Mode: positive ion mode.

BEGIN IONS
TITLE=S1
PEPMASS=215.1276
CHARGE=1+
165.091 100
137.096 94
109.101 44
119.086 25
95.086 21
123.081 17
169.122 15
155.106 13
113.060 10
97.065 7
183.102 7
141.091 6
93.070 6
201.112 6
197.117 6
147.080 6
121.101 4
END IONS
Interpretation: The ion is C11H19O4+. Retention time: 383 s.
Peak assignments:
m/z 93.070 C7H9+
m/z 95.086 C7H11+
m/z 97.065 C6H9O+
m/z 109.101 C8H13+
m/z 113.060 C6H9O2+
m/z 119.086 C9H11+ loss of C2H8O4
m/z 141.091 C8H13O2+ loss of C3H6O2
m/z 147.080 C10H11O+ loss of CH8O3
m/z 155.106 C9H15O2+ loss of C2H4O2
m/z 165.091 C10H13O2+ loss of CH6O2
m/z 169.122 C10H17O2+ loss of CH2O2
m/z 183.102 C10H15O3+ loss of CH4O
m/z 197.117 C11H17O3+ loss of H2O
m/z 201.112 C10H17O4+ loss of CH2

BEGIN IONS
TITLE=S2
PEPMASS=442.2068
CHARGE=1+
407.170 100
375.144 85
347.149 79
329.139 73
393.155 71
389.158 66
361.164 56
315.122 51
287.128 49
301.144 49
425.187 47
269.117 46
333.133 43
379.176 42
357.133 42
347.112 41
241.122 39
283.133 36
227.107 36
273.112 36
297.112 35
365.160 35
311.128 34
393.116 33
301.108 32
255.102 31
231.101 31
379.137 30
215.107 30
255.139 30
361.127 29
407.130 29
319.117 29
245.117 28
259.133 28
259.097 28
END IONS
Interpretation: Ion C21H32NO9+, likely [M+NH4]+ of C21H28O9; structure open. Retention time: 373 s.
Peak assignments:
m/z 215.107 C14H15O2+
m/z 227.107 C15H15O2+
m/z 231.101 C14H15O3+
m/z 241.122 C16H17O2+
m/z 245.117 C15H17O3+
m/z 259.133 C16H19O3+
m/z 283.133 C18H19O3+
m/z 297.112 C18H17O4+
m/z 301.144 C18H21O4+
m/z 311.128 C19H19O4+
m/z 315.122 C18H19O5+
m/z 329.139 C19H21O5+
m/z 333.133 C18H21O6+
m/z 347.112 C18H19O7+ loss of C3H13NO2
m/z 347.149 C19H23O6+ loss of C2H9NO3
m/z 357.133 C20H21O6+ loss of CH11NO3
m/z 361.164 C20H25O6+ loss of CH7NO3
m/z 365.160 C19H25O7+ loss of C2H7NO2
m/z 375.144 C20H23O7+ loss of CH9NO2
m/z 379.176 C20H27O7+ loss of CH5NO2
m/z 393.155 C20H25O8+ loss of CH7NO
m/z 407.170 C21H27O8+ loss of H2O + NH3

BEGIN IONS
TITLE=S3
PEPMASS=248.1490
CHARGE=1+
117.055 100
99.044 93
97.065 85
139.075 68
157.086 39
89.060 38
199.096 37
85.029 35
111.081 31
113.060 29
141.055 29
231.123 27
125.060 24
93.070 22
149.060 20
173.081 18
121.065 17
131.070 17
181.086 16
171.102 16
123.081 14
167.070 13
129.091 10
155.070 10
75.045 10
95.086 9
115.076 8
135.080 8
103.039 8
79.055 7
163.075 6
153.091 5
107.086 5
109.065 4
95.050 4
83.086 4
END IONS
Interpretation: Ion C11H22NO5+, likely [M+NH4]+ of C11H18O5; structure open. Retention time: 383 s.
Peak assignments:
m/z 75.045 C3H7O2+
m/z 79.055 C6H7+
m/z 83.086 C6H11+
m/z 85.029 C4H5O2+
m/z 89.060 C4H9O2+
m/z 93.070 C7H9+
m/z 95.050 C6H7O+
m/z 95.086 C7H11+
m/z 97.065 C6H9O+
m/z 99.044 C5H7O2+
m/z 103.039 C4H7O3+
m/z 107.086 C8H11+
m/z 109.065 C7H9O+
m/z 111.081 C7H11O+
m/z 113.060 C6H9O2+
m/z 115.076 C6H11O2+
m/z 117.055 C5H9O3+
m/z 121.065 C8H9O+
m/z 125.060 C7H9O2+
m/z 129.091 C7H13O2+
m/z 131.070 C6H11O3+
m/z 135.080 C9H11O+
m/z 139.075 C8H11O2+
m/z 149.060 C9H9O2+ loss of C2H13NO3
m/z 153.091 C9H13O2+ loss of C2H9NO3
m/z 155.070 C8H11O3+ loss of C3H11NO2
m/z 157.086 C8H13O3+ loss of C3H9NO2
m/z 163.075 C10H11O2+ loss of CH11NO3
m/z 167.070 C9H11O3+ loss of C2H11NO2
m/z 171.102 C9H15O3+ loss of C2H7NO2
m/z 173.081 C8H13O4+ loss of C3H9NO
m/z 181.086 C10H13O3+ loss of CH9NO2
m/z 199.096 C10H15O4+ loss of CH7NO
m/z 231.123 C11H19O5+ loss of NH3

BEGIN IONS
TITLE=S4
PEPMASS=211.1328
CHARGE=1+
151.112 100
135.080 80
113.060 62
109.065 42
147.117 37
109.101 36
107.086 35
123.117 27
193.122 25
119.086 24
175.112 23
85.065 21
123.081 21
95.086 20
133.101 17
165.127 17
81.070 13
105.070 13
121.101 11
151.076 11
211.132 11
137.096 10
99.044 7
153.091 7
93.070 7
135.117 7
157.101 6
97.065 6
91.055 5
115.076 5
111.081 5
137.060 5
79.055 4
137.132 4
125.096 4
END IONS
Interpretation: The ion is C12H19O3+. Retention time: 378 s.
Peak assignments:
m/z 79.055 C6H7+
m/z 81.070 C6H9+
m/z 85.065 C5H9O+
m/z 91.055 C7H7+
m/z 93.070 C7H9+
m/z 95.086 C7H11+
m/z 97.065 C6H9O+
m/z 99.044 C5H7O2+
m/z 105.070 C8H9+
m/z 107.086 C8H11+
m/z 109.065 C7H9O+
m/z 109.101 C8H13+
m/z 111.081 C7H11O+
m/z 113.060 C6H9O2+ loss of C6H10O
m/z 115.076 C6H11O2+ loss of C6H8O
m/z 119.086 C9H11+ loss of C3H8O3
m/z 123.117 C9H15+ loss of C3H4O3
m/z 125.096 C8H13O+ loss of C4H6O2
m/z 135.080 C9H11O+ loss of C3H8O2
m/z 135.117 C10H15+ loss of C2H4O3
m/z 137.060 C8H9O2+ loss of C4H10O
m/z 137.132 C10H17+ loss of C2H2O3
m/z 147.117 C11H15+ loss of CH2O2 + H2O
m/z 151.076 C9H11O2+ loss of C3H8O
m/z 151.112 C10H15O+ loss of C2H4O2
m/z 153.091 C9H13O2+ loss of C3H6O
m/z 157.101 C12H13+ loss of 3 H2O
m/z 165.127 C11H17O+ loss of CH2O2
m/z 175.112 C12H15O+ loss of 2 H2O
m/z 193.122 C12H17O2+ loss of H2O
m/z 211.132 precursor

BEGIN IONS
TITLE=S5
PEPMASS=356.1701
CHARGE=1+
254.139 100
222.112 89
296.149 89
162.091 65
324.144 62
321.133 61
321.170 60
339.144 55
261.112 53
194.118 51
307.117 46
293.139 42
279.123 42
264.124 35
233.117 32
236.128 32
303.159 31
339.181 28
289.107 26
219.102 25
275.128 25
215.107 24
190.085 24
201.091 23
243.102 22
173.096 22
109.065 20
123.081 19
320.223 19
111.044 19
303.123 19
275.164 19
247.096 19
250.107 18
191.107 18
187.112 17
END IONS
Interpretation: The ion is C17H26NO7+. Retention time: 373 s.
Peak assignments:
m/z 109.065 C7H9O+
m/z 111.044 C6H7O2+
m/z 162.091 C10H12NO+
m/z 173.096 C12H13O+
m/z 187.112 C13H15O+
m/z 191.107 C12H15O2+
m/z 194.118 C11H16NO2+
m/z 215.107 C14H15O2+
m/z 219.102 C13H15O3+
m/z 222.112 C12H16NO3+
m/z 233.117 C14H17O3+
m/z 236.128 C13H18NO3+
m/z 243.102 C15H15O3+
m/z 247.096 C14H15O4+
m/z 250.107 C13H16NO4+
m/z 254.139 C13H20NO4+
m/z 261.112 C15H17O4+ loss of C2H9NO3
m/z 264.124 C14H18NO4+ loss of C3H8O3
m/z 275.128 C16H19O4+ loss of CH7NO3
m/z 279.123 C15H19O5+ loss of C2H7NO2
m/z 289.107 C16H17O5+ loss of CH9NO2
m/z 293.139 C16H21O5+ loss of CH5NO2
m/z 296.149 C15H22NO5+ loss of C2H4O2
m/z 303.123 C17H19O5+ loss of 2 H2O + NH3
m/z 307.117 C16H19O6+ loss of CH7NO
m/z 321.133 C17H21O6+ loss of H2O + NH3
m/z 324.144 C16H22NO6+ loss of CH4O
m/z 339.144 C17H23O7+ loss of NH3

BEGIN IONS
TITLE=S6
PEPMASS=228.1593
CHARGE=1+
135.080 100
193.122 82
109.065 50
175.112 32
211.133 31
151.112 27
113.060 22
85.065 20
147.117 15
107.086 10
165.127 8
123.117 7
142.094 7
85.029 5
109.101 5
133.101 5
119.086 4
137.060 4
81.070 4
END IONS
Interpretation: The ion is C12H22NO3+. Retention time: 385 s.
Peak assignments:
m/z 81.070 C6H9+
m/z 85.029 C4H5O2+
m/z 85.065 C5H9O+
m/z 107.086 C8H11+
m/z 109.065 C7H9O+
m/z 109.101 C8H13+
m/z 113.060 C6H9O2+
m/z 119.086 C9H11+
m/z 123.117 C9H15+
m/z 135.080 C9H11O+ loss of C3H11NO2
m/z 147.117 C11H15+ loss of CH7NO3
m/z 151.112 C10H15O+ loss of C2H7NO2
m/z 165.127 C11H17O+ loss of CH5NO2
m/z 175.112 C12H15O+ loss of 2 H2O + NH3
m/z 193.122 C12H17O2+ loss of H2O + NH3
m/z 211.133 C12H19O3+ loss of NH3

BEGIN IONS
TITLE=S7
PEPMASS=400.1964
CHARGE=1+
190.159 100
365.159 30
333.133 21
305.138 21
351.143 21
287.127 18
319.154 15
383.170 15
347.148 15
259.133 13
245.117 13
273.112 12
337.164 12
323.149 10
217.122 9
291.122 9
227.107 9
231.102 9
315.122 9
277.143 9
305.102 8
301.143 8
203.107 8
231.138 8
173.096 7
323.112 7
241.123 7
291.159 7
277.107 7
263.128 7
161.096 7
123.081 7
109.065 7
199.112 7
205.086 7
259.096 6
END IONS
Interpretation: The ion is C19H30NO8+. Retention time: 380 s.
Peak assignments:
m/z 109.065 C7H9O+
m/z 161.096 C11H13O+
m/z 173.096 C12H13O+
m/z 190.159 C13H20N+
m/z 199.112 C14H15O+
m/z 203.107 C13H15O2+
m/z 205.086 C12H13O3+
m/z 217.122 C14H17O2+
m/z 231.138 C15H19O2+
m/z 241.123 C16H17O2+
m/z 259.133 C16H19O3+
m/z 263.128 C15H19O4+
m/z 273.112 C16H17O4+
m/z 277.143 C16H21O4+
m/z 287.127 C17H19O4+
m/z 291.122 C16H19O5+
m/z 291.159 C17H23O4+
m/z 301.143 C18H21O4+ loss of CH9NO4
m/z 305.102 C16H17O6+ loss of C3H13NO2
m/z 305.138 C17H21O5+ loss of C2H9NO3
m/z 315.122 C18H19O5+ loss of CH11NO3
m/z 319.154 C18H23O5+ loss of CH7NO3
m/z 323.112 C16H19O7+ loss of C3H11NO
m/z 323.149 C17H23O6+ loss of C2H7NO2
m/z 333.133 C18H21O6+ loss of CH9NO2
m/z 337.164 C18H25O6+ loss of CH5NO2
m/z 347.148 C19H23O6+ loss of 2 H2O + NH3
m/z 351.143 C18H23O7+ loss of CH7NO
m/z 365.159 C19H25O7+ loss of H2O + NH3
m/z 383.170 C19H27O8+ loss of NH3

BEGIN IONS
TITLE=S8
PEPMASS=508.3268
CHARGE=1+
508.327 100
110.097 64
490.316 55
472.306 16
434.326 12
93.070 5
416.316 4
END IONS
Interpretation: The ion is C28H46NO7+. Retention time: 378 s.
Peak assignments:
m/z 93.070 C7H9+
m/z 110.097 C7H12N+
m/z 416.316 C26H42NO3+ loss of C2H4O4
m/z 434.326 C26H44NO4+ loss of C2H2O3
m/z 472.306 C28H42NO5+ loss of 2 H2O
m/z 490.316 C28H44NO6+ loss of H2O
m/z 508.327 precursor

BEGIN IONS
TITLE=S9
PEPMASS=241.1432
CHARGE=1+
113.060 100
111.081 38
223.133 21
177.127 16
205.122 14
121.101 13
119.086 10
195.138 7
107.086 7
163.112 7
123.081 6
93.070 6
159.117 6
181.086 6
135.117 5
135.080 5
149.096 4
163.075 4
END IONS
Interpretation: The ion is C13H21O4+. Retention time: 383 s.
Peak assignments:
m/z 93.070 C7H9+
m/z 107.086 C8H11+
m/z 111.081 C7H11O+
m/z 113.060 C6H9O2+
m/z 119.086 C9H11+
m/z 135.080 C9H11O+
m/z 135.117 C10H15+
m/z 149.096 C10H13O+ loss of C3H8O3
m/z 159.117 C12H15+ loss of CH6O4
m/z 163.075 C10H11O2+ loss of C3H10O2
m/z 163.112 C11H15O+ loss of C2H6O3
m/z 177.127 C12H17O+ loss of CH2O2 + H2O
m/z 181.086 C10H13O3+ loss of C3H8O
m/z 195.138 C12H19O2+ loss of CH2O2
m/z 205.122 C13H17O2+ loss of 2 H2O
m/z 223.133 C13H19O3+ loss of H2O

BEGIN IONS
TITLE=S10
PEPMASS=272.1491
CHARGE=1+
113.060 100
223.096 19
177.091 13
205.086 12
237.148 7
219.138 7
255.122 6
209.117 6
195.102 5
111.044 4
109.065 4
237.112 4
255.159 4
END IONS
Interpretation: The ion is C13H22NO5+. Retention time: 381 s.
Peak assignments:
m/z 109.065 C7H9O+
m/z 111.044 C6H7O2+
m/z 113.060 C6H9O2+
m/z 177.091 C11H13O2+ loss of C2H9NO3
m/z 195.102 C11H15O3+ loss of C2H7NO2
m/z 205.086 C12H13O3+ loss of CH9NO2
m/z 209.117 C12H17O3+ loss of CH5NO2
m/z 223.096 C12H15O4+ loss of CH7NO
m/z 237.112 C13H17O4+ loss of H2O + NH3
m/z 255.122 C13H19O5+ loss of NH3

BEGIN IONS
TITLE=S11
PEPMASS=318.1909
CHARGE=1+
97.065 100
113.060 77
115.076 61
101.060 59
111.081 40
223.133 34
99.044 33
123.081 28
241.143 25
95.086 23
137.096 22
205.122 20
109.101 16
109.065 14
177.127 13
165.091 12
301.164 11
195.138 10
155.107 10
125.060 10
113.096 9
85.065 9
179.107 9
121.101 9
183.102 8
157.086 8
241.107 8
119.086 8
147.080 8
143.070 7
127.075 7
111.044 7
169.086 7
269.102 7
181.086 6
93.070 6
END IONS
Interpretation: The ion is C15H28NO6+. Retention time: 382 s.
Peak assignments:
m/z 85.065 C5H9O+
m/z 93.070 C7H9+
m/z 95.086 C7H11+
m/z 97.065 C6H9O+
m/z 99.044 C5H7O2+
m/z 101.060 C5H9O2+
m/z 109.065 C7H9O+
m/z 109.101 C8H13+
m/z 111.044 C6H7O2+
m/z 111.081 C7H11O+
m/z 113.060 C6H9O2+
m/z 113.096 C7H13O+
m/z 115.076 C6H11O2+
m/z 119.086 C9H11+
m/z 125.060 C7H9O2+
m/z 127.075 C7H11O2+
m/z 143.070 C7H11O3+
m/z 147.080 C10H11O+
m/z 155.107 C9H15O2+
m/z 157.086 C8H13O3+
m/z 165.091 C10H13O2+
m/z 169.086 C9H13O3+
m/z 177.127 C12H17O+
m/z 183.102 C10H15O3+
m/z 195.138 C12H19O2+
m/z 205.122 C13H17O2+
m/z 223.133 C13H19O3+ loss of C2H9NO3
m/z 241.107 C12H17O5+ loss of C3H11NO
m/z 241.143 C13H21O4+ loss of C2H7NO2
m/z 301.164 C15H25O6+ loss of NH3

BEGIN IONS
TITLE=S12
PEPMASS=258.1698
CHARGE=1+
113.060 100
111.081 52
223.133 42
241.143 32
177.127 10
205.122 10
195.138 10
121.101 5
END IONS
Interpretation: The ion is C13H24NO4+. Class: Lactones. Retention time: 380 s.
Peak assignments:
m/z 111.081 C7H11O+
m/z 113.060 C6H9O2+
m/z 177.127 C12H17O+ loss of CH7NO3
m/z 195.138 C12H19O2+ loss of CH5NO2
m/z 205.122 C13H17O2+ loss of 2 H2O + NH3
m/z 223.133 C13H19O3+ loss of H2O + NH3
m/z 241.143 C13H21O4+ loss of NH3

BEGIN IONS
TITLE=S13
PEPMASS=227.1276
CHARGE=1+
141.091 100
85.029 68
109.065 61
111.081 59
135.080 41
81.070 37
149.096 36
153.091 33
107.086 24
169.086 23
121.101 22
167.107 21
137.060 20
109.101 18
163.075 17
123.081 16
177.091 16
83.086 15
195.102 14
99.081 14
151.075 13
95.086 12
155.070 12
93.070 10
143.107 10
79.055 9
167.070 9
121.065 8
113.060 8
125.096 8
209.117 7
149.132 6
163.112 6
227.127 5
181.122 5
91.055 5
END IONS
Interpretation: Ion C12H19O4+, likely [M+H]+ of C12H18O4; structure open. Retention time: 381 s.
Peak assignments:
m/z 79.055 C6H7+
m/z 81.070 C6H9+
m/z 83.086 C6H11+
m/z 85.029 C4H5O2+
m/z 91.055 C7H7+
m/z 93.070 C7H9+
m/z 95.086 C7H11+
m/z 99.081 C6H11O+
m/z 107.086 C8H11+
m/z 109.065 C7H9O+
m/z 109.101 C8H13+
m/z 111.081 C7H11O+
m/z 113.060 C6H9O2+
m/z 121.065 C8H9O+
m/z 125.096 C8H13O+
m/z 135.080 C9H11O+ loss of C3H8O3
m/z 137.060 C8H9O2+ loss of C4H10O2
m/z 141.091 C8H13O2+ loss of C4H6O2
m/z 143.107 C8H15O2+ loss of C4H4O2
m/z 149.096 C10H13O+ loss of C2H6O3
m/z 149.132 C11H17+ loss of CH2O4
m/z 151.075 C9H11O2+ loss of C3H8O2
m/z 153.091 C9H13O2+ loss of C3H6O2
m/z 155.070 C8H11O3+ loss of C4H8O
m/z 163.075 C10H11O2+ loss of C2H8O2
m/z 163.112 C11H15O+ loss of CH2O2 + H2O
m/z 167.070 C9H11O3+ loss of C3H8O
m/z 167.107 C10H15O2+ loss of C2H4O2
m/z 169.086 C9H13O3+ loss of C3H6O
m/z 177.091 C11H13O2+ loss of CH6O2
m/z 181.122 C11H17O2+ loss of CH2O2
m/z 195.102 C11H15O3+ loss of CH4O
m/z 209.117 C12H17O3+ loss of H2O
m/z 227.127 precursor

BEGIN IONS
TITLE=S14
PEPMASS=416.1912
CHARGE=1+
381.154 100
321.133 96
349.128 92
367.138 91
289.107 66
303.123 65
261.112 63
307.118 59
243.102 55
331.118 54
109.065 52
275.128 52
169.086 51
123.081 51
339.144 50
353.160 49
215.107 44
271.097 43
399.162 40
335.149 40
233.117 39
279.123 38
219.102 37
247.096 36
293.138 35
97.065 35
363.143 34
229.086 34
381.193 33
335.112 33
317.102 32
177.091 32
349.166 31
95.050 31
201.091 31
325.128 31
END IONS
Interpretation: Ion C19H30NO9+, likely [M+NH4]+ of C19H26O9; structure open. Retention time: 384 s.
Peak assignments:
m/z 95.050 C6H7O+
m/z 97.065 C6H9O+
m/z 109.065 C7H9O+
m/z 169.086 C9H13O3+
m/z 177.091 C11H13O2+
m/z 201.091 C13H13O2+
m/z 215.107 C14H15O2+
m/z 219.102 C13H15O3+
m/z 233.117 C14H17O3+
m/z 271.097 C16H15O4+
m/z 275.128 C16H19O4+
m/z 279.123 C15H19O5+
m/z 289.107 C16H17O5+
m/z 293.138 C16H21O5+
m/z 303.123 C17H19O5+
m/z 307.118 C16H19O6+
m/z 317.102 C17H17O6+ loss of C2H13NO3
m/z 321.133 C17H21O6+ loss of C2H9NO3
m/z 325.128 C16H21O7+ loss of C3H9NO2
m/z 331.118 C18H19O6+ loss of CH11NO3
m/z 335.112 C17H19O7+ loss of C2H11NO2
m/z 335.149 C18H23O6+ loss of CH7NO3
m/z 339.144 C17H23O7+ loss of C2H7NO2
m/z 349.128 C18H21O7+ loss of CH9NO2
m/z 353.160 C18H25O7+ loss of CH5NO2
m/z 367.138 C18H23O8+ loss of CH7NO
m/z 381.154 C19H25O8+ loss of H2O + NH3

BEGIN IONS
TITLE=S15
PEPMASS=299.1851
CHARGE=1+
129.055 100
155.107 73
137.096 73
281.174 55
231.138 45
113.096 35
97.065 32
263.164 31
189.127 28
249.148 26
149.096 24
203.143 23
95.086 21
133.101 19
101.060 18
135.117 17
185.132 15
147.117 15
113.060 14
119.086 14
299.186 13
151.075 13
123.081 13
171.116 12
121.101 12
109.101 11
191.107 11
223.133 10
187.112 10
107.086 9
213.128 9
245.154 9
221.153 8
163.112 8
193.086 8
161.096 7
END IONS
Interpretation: The ion is C16H27O5+. Retention time: 391 s.
Peak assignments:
m/z 95.086 C7H11+
m/z 97.065 C6H9O+
m/z 101.060 C5H9O2+
m/z 107.086 C8H11+
m/z 109.101 C8H13+
m/z 113.060 C6H9O2+
m/z 113.096 C7H13O+
m/z 119.086 C9H11+
m/z 129.055 C6H9O3+
m/z 135.117 C10H15+
m/z 147.117 C11H15+
m/z 149.096 C10H13O+
m/z 151.075 C9H11O2+
m/z 155.107 C9H15O2+
m/z 161.096 C11H13O+
m/z 163.112 C11H15O+
m/z 171.116 C13H15+
m/z 185.132 C14H17+
m/z 187.112 C13H15O+
m/z 189.127 C13H17O+
m/z 203.143 C14H19O+ loss of C2H8O4
m/z 213.128 C15H17O+ loss of CH10O4
m/z 221.153 C14H21O2+ loss of C2H6O3
m/z 223.133 C13H19O3+ loss of C3H8O2
m/z 231.138 C15H19O2+ loss of CH8O3
m/z 245.154 C16H21O2+ loss of 3 H2O
m/z 249.148 C15H21O3+ loss of CH6O2
m/z 263.164 C16H23O3+ loss of 2 H2O
m/z 281.174 C16H25O4+ loss of H2O
m/z 299.186 precursor

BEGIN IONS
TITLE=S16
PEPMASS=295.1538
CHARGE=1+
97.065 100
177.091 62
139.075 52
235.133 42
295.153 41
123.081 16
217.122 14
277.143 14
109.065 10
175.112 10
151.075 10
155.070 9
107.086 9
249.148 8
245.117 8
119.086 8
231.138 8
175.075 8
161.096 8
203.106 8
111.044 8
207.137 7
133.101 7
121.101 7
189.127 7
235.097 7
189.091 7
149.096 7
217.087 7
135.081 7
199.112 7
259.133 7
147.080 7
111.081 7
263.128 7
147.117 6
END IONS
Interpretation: The ion is C16H23O5+. Retention time: 387 s.
Peak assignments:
m/z 97.065 C6H9O+
m/z 107.086 C8H11+
m/z 109.065 C7H9O+
m/z 111.044 C6H7O2+
m/z 111.081 C7H11O+
m/z 119.086 C9H11+
m/z 135.081 C9H11O+
m/z 139.075 C8H11O2+
m/z 147.080 C10H11O+
m/z 147.117 C11H15+
m/z 149.096 C10H13O+
m/z 151.075 C9H11O2+
m/z 155.070 C8H11O3+
m/z 161.096 C11H13O+
m/z 175.075 C11H11O2+
m/z 175.112 C12H15O+
m/z 177.091 C11H13O2+
m/z 189.091 C12H13O2+
m/z 189.127 C13H17O+
m/z 199.112 C14H15O+ loss of C2H8O4
m/z 203.106 C13H15O2+ loss of C3H8O3
m/z 207.137 C13H19O2+ loss of C3H4O3
m/z 217.087 C13H13O3+ loss of C3H10O2
m/z 217.122 C14H17O2+ loss of C2H6O3
m/z 231.138 C15H19O2+ loss of CH2O2 + H2O
m/z 235.097 C13H15O4+ loss of C3H8O
m/z 235.133 C14H19O3+ loss of C2H4O2
m/z 245.117 C15H17O3+ loss of CH6O2
m/z 249.148 C15H21O3+ loss of CH2O2
m/z 259.133 C16H19O3+ loss of 2 H2O
m/z 263.128 C15H19O4+ loss of CH4O
m/z 277.143 C16H21O4+ loss of H2O
m/z 295.153 precursor

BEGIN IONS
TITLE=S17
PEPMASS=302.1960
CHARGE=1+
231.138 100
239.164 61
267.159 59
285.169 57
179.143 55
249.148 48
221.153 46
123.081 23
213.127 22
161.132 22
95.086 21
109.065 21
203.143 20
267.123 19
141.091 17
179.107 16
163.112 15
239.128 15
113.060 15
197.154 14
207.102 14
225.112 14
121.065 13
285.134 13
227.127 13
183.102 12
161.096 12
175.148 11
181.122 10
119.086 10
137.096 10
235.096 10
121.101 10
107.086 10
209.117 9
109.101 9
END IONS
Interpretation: The ion is C15H28NO5+. Retention time: 386 s.
Peak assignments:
m/z 95.086 C7H11+
m/z 107.086 C8H11+
m/z 109.065 C7H9O+
m/z 109.101 C8H13+
m/z 113.060 C6H9O2+
m/z 119.086 C9H11+
m/z 121.065 C8H9O+
m/z 141.091 C8H13O2+
m/z 161.096 C11H13O+
m/z 161.132 C12H17+
m/z 163.112 C11H15O+
m/z 175.148 C13H19+
m/z 179.143 C12H19O+
m/z 181.122 C11H17O2+
m/z 183.102 C10H15O3+
m/z 197.154 C12H21O2+
m/z 203.143 C14H19O+ loss of CH9NO4
m/z 207.102 C12H15O3+ loss of C3H13NO2
m/z 209.117 C12H17O3+ loss of C3H11NO2
m/z 213.127 C15H17O+ loss of H11NO4
m/z 221.153 C14H21O2+ loss of CH7NO3
m/z 225.112 C12H17O4+ loss of C3H11NO
m/z 227.127 C12H19O4+ loss of C3H9NO
m/z 231.138 C15H19O2+ loss of H9NO3
m/z 239.128 C13H19O4+ loss of C2H9NO
m/z 239.164 C14H23O3+ loss of CH5NO2
m/z 249.148 C15H21O3+ loss of 2 H2O + NH3
m/z 267.159 C15H23O4+ loss of H2O + NH3
m/z 285.169 C15H25O5+ loss of NH3

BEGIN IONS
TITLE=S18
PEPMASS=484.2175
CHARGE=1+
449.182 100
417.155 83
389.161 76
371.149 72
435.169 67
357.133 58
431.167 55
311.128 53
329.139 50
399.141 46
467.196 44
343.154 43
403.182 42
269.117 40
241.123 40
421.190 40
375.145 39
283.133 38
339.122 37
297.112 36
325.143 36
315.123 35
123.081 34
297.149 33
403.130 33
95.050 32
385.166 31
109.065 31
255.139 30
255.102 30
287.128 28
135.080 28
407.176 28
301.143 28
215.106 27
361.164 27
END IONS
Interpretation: Ion C23H34NO10+, likely [M+NH4]+ of C23H30O10; structure open. Retention time: 388 s.
Peak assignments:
m/z 95.050 C6H7O+
m/z 109.065 C7H9O+
m/z 135.080 C9H11O+
m/z 215.106 C14H15O2+
m/z 241.123 C16H17O2+
m/z 255.102 C16H15O3+
m/z 255.139 C17H19O2+
m/z 287.128 C17H19O4+
m/z 301.143 C18H21O4+
m/z 325.143 C20H21O4+
m/z 339.122 C20H19O5+
m/z 343.154 C20H23O5+
m/z 357.133 C20H21O6+
m/z 361.164 C20H25O6+
m/z 371.149 C21H23O6+
m/z 385.166 C22H25O6+ loss of CH9NO4
m/z 389.161 C21H25O7+ loss of C2H9NO3
m/z 417.155 C22H25O8+ loss of CH9NO2
m/z 449.182 C23H29O9+ loss of H2O + NH3

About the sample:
Source given for the study: environmental samples
Mass spectrometer: Q Exactive
Run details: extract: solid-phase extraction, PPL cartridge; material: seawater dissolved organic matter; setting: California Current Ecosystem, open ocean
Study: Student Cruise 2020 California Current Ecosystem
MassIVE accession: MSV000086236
